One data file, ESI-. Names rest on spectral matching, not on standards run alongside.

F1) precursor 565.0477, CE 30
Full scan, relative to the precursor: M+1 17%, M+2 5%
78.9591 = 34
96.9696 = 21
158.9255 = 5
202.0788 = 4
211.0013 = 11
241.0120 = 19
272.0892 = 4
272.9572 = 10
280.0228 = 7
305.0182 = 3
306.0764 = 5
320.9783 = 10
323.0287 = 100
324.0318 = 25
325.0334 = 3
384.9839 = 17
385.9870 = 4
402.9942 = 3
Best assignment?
Putatively Uridine diphosphate glucose (C15H24N2O17P2, [M-H]-): O=c1ccn(C2OC(COP(=O)(O)OP(=O)(O)OC3OC(CO)C(O)C(O)C3O)C(O)C2O)c(=O)[nH]1 No standard was run, so an isomer is possible. It comes off at 321 s.
Fragment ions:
- 402.9942: C9H13N2O12P2-
- 384.9839: C9H11N2O11P2-
- 323.0287: C9H12N2O9P-
- 320.9783: C6H11O11P2-
- 305.0182: C9H10N2O8P-
- 280.0228: C8H11NO8P-
- 272.9572: C5H7O9P2-
- 241.0120: C6H10O8P-
- 211.0013: C5H8O7P-
- 96.9696: H2O4P-
- 78.9591: O3P-

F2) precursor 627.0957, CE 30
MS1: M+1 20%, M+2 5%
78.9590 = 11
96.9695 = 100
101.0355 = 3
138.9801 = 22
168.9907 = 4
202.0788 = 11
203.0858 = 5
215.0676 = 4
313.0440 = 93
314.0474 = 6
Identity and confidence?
The ion is C16H29N4O18P2-. It comes off at 321 s.
Fragment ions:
- 313.0440: C8H14N2O9P-
- 138.9801: C2H4O5P-
- 96.9695: H2O4P-
- 78.9590: O3P-

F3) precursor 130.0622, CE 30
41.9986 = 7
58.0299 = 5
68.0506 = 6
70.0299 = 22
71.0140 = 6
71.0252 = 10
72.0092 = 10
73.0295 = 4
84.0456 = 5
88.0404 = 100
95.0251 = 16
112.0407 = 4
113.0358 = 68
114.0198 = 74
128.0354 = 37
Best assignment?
Likely formula C4H9N3O2 ([M-H]-, ion C4H8N3O2-). It comes off at 323 s.
Fragment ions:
- 113.0358: C4H5N2O2- (NH3 lost)
- 95.0251: C4H3N2O- (H2O + NH3 lost)
- 88.0404: C3H6NO2- (CH2N2 lost)
- 73.0295: C3H5O2- (CH3N3 lost)
- 72.0092: C2H2NO2- (C2H6N2 lost)
- 71.0252: C2H3N2O- (C2H5NO lost)
- 71.0140: C3H3O2- (CH5N3 lost)
- 70.0299: C3H4NO- (CH4N2O lost)
- 58.0299: C2H4NO- (C2H4N2O lost)
- 41.9986: CNO- (C3H8N2O lost)

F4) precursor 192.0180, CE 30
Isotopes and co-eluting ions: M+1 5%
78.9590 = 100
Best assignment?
Likely formula C4H8N3O4P ([M-H]-, ion C4H7N3O4P-). It comes off at 324 s.
Fragment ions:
- 78.9590: O3P-
Chance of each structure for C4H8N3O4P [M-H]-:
- Phosphocreatinine, CN1CC(=O)NC1=NP(=O)(O)O: 21%
- none of these: 79%

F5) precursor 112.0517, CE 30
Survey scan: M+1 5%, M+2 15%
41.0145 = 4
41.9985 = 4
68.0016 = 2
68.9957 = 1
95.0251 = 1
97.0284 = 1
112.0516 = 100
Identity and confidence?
Likely formula C4H7N3O ([M-H]-, ion C4H6N3O-). It comes off at 327 s.
Fragment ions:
- 112.0516: C4H6N3O- (precursor)
- 97.0284: C3H3N3O-•
- 95.0251: C4H3N2O- (NH3 lost)
- 68.0016: C2N2O-•
- 41.9985: CNO- (C3H6N2 lost)
Chance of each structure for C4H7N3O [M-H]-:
- Creatinine, CN1CC(=O)NC1=N: 10%
- none of these: 90%

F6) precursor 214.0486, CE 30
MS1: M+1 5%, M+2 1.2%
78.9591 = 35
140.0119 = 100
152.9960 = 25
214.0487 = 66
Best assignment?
The ion is C5H13NO6P-. Class: Glycerophospholipids. It comes off at 328 s.
Fragment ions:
- 214.0487: C5H13NO6P- (precursor)
- 152.9960: C3H6O5P- (C2H7NO lost)
- 140.0119: C2H7NO4P- (C3H6O2 lost)
- 78.9591: O3P-

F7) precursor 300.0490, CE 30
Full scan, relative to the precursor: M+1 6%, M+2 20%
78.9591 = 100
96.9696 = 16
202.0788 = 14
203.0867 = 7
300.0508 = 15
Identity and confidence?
The ion is C8H15NO9P-. Possibly formed in the source. It comes off at 328 s.
Fragment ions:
- 300.0508: C8H15NO9P- (precursor)
- 96.9696: H2O4P-
- 78.9591: O3P-

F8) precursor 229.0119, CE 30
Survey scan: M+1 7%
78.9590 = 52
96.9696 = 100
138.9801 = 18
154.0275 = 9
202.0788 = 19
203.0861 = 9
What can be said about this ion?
The ion is C5H10O8P-. It comes off at 330 s.
Fragment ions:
- 138.9801: C2H4O5P- (C3H6O3 lost)
- 96.9696: H2O4P-
- 78.9590: O3P-

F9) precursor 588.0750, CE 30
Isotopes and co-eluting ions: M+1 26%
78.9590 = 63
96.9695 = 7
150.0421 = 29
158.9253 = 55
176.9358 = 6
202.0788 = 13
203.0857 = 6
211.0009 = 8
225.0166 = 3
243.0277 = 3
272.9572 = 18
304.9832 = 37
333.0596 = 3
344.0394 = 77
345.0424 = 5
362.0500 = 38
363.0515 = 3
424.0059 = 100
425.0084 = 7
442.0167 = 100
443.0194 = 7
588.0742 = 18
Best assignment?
[M-H]- of GDP-L-fucose (C16H25N5O15P2); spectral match. C1(COP(=O)(O)OP(=O)(O)OC2OC(C)C(O)C(O)C2O)OC(n2cnc3c(=O)nc(N)[nH]c32)C(O)C1O A positional isomer or stereoisomer could give the same spectrum. It comes off at 331 s.
Fragment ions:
- 588.0742: C16H24N5O15P2- (precursor)
- 442.0167: C10H14N5O11P2-
- 304.9832: C6H11O10P2-
- 272.9572: C5H7O9P2-
- 150.0421: C5H4N5O-
- 78.9590: O3P-

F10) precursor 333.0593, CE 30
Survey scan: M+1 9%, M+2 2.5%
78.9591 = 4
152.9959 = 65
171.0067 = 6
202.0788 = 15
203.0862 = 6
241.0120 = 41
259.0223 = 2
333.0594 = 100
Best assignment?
Likely formula C9H19O11P ([M-H]-, ion C9H18O11P-). It comes off at 332 s.
Fragment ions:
- 333.0594: C9H18O11P- (precursor)
- 241.0120: C6H10O8P- (C3H8O3 lost)
- 171.0067: C3H8O6P-
- 152.9959: C3H6O5P-
- 78.9591: O3P-
Chance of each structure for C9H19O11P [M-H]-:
- Glycerylphosphoinositol, O=P(O)(OCC(O)CO)OC1C(O)C(O)C(O)C(O)C1O: 49%
- O=P(O)(OCC(O)CO)OC1OC(CO)C(O)C(O)C1O: 7%
- O=P(O)(OC(CO)CO)OC1C(O)C(O)C(O)C(O)C1O (in silico): 3%
- none of these: 41%

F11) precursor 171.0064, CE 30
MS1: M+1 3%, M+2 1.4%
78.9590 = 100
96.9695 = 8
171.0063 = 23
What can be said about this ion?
Likely formula C3H9O6P ([M-H]-, ion C3H8O6P-). It comes off at 339 s.
Fragment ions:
- 171.0063: C3H8O6P- (precursor)
- 96.9695: H2O4P- (C3H6O2 lost)
- 78.9590: O3P- (C3H8O3 lost)
Chance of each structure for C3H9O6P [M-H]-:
- Glycerol 3-phosphate, O=P(O)(O)OCC(O)CO: 27%
- Glycerol 2-phosphate, O=P(O)(O)OC(CO)CO: 23%
- none of these: 50%

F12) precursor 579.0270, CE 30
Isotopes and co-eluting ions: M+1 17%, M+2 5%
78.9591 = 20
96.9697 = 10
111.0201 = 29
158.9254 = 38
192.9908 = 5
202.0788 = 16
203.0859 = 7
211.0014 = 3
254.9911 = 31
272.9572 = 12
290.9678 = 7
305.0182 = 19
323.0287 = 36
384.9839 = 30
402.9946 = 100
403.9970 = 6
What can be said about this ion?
Putatively Uridine 5'-diphosphoglucuronic acid (C15H22N2O18P2, [M-H]-): O=C(O)C1OC(OP(=O)(O)OP(=O)(O)OCC2OC(n3ccc(=O)[nH]c3=O)C(O)C2O)C(O)C(O)C1O A positional isomer or stereoisomer could give the same spectrum. It comes off at 340 s.
Fragment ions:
- 402.9946: C9H13N2O12P2-
- 384.9839: C9H11N2O11P2-
- 323.0287: C9H12N2O9P-
- 305.0182: C9H10N2O8P-
- 290.9678: C5H9O10P2-
- 272.9572: C5H7O9P2-
- 254.9911: C6H8O9P-
- 211.0014: C5H8O7P-
- 192.9908: C5H6O6P-
- 111.0201: C4H3N2O2-
- 96.9697: H2O4P-
- 78.9591: O3P-

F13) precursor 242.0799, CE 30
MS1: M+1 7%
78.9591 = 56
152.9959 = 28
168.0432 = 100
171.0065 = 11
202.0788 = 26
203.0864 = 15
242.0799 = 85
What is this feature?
The ion is C7H17NO6P-. It comes off at 340 s.
Fragment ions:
- 242.0799: C7H17NO6P- (precursor)
- 171.0065: C3H8O6P- (C4H9N lost)
- 168.0432: C4H11NO4P- (C3H6O2 lost)
- 152.9959: C3H6O5P- (C4H11NO lost)
- 78.9591: O3P-

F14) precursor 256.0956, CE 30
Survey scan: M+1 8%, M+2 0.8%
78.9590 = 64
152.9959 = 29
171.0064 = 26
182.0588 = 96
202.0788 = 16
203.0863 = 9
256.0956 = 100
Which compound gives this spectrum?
The ion is C8H19NO6P-. It comes off at 340 s.
Fragment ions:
- 256.0956: C8H19NO6P- (precursor)
- 182.0588: C5H13NO4P- (C3H6O2 lost)
- 171.0064: C3H8O6P- (C5H11N lost)
- 152.9959: C3H6O5P-
- 78.9590: O3P-

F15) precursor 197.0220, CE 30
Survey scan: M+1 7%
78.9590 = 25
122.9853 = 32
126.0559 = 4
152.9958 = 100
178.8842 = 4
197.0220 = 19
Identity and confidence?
The ion is C5H10O6P-. It comes off at 341 s.
Fragment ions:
- 197.0220: C5H10O6P- (precursor)
- 152.9958: C3H6O5P- (C2H4O lost)
- 122.9853: C2H4O4P- (C3H6O2 lost)
- 78.9590: O3P-

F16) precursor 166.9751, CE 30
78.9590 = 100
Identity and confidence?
Likely formula C3H5O6P ([M-H]-, ion C3H4O6P-). It comes off at 341 s.
Fragment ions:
- 78.9590: O3P- (C3H4O3 lost)
Chance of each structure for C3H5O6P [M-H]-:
- Phosphoenolpyruvate, C=C(OP(=O)(O)O)C(=O)O: 15%
- Phosphonopyruvate, O=C(O)C(=O)CP(=O)(O)O: 4%
- phosphono 2-oxopropanoate, CC(=O)C(=O)OP(=O)(O)O: 4%
- none of these: 77%

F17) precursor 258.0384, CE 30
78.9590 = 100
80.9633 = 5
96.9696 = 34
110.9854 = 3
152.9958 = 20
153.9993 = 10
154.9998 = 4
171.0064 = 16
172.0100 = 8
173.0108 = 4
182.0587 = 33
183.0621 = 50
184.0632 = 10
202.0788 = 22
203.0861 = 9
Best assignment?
Likely formula C6H14NO8P ([M-H]-, ion C6H13NO8P-). It comes off at 342 s.
Fragment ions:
- 171.0064: C3H8O6P- (C3H5NO2 lost)
- 152.9958: C3H6O5P-
- 96.9696: H2O4P-
- 78.9590: O3P-
Chance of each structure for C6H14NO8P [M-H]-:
- glycero-3-phosphoserine, NC(COP(=O)(O)OCC(O)CO)C(=O)O: 18%
- Glucosamine-1P, NC1C(OP(=O)(O)O)OC(CO)C(O)C1O: 11%
- Glucosamine 6-phosphate, NC1C(O)OC(COP(=O)(O)O)C(O)C1O: 3%
- none of these: 68%

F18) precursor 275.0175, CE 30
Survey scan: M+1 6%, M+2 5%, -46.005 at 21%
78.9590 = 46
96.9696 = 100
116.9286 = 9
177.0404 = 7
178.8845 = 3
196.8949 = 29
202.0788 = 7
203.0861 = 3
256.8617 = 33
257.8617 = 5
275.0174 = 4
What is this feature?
The ion is C6H12O10P-. It comes off at 348 s.
Fragment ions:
- 275.0174: C6H12O10P- (precursor)
- 177.0404: C6H9O6- (H3PO4 lost)
- 96.9696: H2O4P-
- 78.9590: O3P-

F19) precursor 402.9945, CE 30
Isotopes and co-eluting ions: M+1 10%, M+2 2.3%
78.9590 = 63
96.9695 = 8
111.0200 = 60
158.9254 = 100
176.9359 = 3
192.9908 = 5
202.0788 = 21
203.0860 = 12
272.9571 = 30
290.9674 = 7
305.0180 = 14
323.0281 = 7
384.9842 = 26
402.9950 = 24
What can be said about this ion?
Putatively Uridine 5'-diphosphate (C9H14N2O12P2, [M-H]-): O=c1ccn(C2OC(COP(=O)(O)OP(=O)(O)O)C(O)C2O)c(=O)[nH]1. It comes off at 355 s.
Fragment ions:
- 402.9950: C9H13N2O12P2- (precursor)
- 384.9842: C9H11N2O11P2- (H2O lost)
- 323.0281: C9H12N2O9P- (*OP(=O)(O)OCC1OC(n2ccc(=O)[nH]c2=O)C(O)C1O)
- 305.0180: C9H10N2O8P- (*P(=O)(O)OCC1OC(n2ccc(=O)[nH]c2=O)C(O)C1O)
- 290.9674: C5H9O10P2- (*C1OC(COP(=O)(O)OP(=O)(O)O)C(O)C1O)
- 272.9571: C5H7O9P2-
- 192.9908: C5H6O6P-
- 111.0200: C4H3N2O2- (*n1ccc(=O)[nH]c1=O)
- 96.9695: H2O4P- dihydrogen phosphate
- 78.9590: O3P- metaphosphate

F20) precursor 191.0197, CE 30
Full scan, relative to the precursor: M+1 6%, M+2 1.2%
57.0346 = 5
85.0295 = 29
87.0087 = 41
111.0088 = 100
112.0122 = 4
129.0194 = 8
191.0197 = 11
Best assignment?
Putatively Citric acid (C6H8O7, [M-H]-): O=C(O)CC(O)(CC(=O)O)C(=O)O. It comes off at 356 s.
Fragment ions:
- 191.0197: C6H7O7- (precursor)
- 129.0194: C5H5O4- (CH2O3 lost)
- 111.0088: C5H3O3- (CH4O4 lost)
- 87.0087: C3H3O3-
- 85.0295: C4H5O2-
- 57.0346: C3H5O-

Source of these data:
Instrument: Thermo Orbitrap Exploris 120
Preparation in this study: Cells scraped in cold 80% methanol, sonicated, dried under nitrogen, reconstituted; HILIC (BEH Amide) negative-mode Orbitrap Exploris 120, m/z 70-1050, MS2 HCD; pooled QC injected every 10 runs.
This injection: run type: pooled QC; material: Tumor cells; chromatography: HILIC; ACQUITY UPLC BEH Amide (150 x 2.1 mm, 1.7 μm)
Project: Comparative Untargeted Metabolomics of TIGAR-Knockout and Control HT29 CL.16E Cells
